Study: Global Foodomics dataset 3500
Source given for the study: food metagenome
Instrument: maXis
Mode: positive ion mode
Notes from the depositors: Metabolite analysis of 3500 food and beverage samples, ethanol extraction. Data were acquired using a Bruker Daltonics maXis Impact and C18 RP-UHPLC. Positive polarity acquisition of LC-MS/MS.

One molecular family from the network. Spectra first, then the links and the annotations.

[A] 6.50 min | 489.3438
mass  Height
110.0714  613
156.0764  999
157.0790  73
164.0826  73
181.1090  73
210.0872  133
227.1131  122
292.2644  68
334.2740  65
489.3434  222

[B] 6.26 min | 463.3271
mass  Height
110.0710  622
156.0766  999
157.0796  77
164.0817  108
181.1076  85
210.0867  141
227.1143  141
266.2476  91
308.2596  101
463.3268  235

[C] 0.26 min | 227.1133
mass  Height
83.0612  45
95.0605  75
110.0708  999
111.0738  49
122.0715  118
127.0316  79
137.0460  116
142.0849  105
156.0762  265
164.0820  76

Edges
A - C: 262.2305 (+C18H30O)
A - B: 26.0168 (+C2H2)

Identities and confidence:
C: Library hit: Carnosine; C9H14N4O3; [M+H]+; NCCC(O)=NC(Cc1cnc[nH]1)C(=O)O. Belongs to Organic acids and derivatives > Peptidomimetics.
A: Assigned ions: 227.1131 C9H15N4O3+, 181.1090 C8H13N4O+, 156.0764 C6H10N3O2+, 110.0714 C5H8N3+. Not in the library, but it fragments like *NC(Cc1ncc[nH]1)C(=O)O with * = one 18:2 acyl chain offset by +71.0371 = +C3H5NO. (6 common, 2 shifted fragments) So [M+H]+ of C27H44N4O4. Treat the relationship as a lead only.
B: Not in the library, but it fragments like *NC(Cc1ncc[nH]1)C(=O)O with * = one 17:1 acyl chain offset by +57.0215 = +C2H3NO. (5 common, 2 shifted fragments) Ion C25H43N4O4+, neutral C25H42N4O4. Treat the relationship as a lead only.
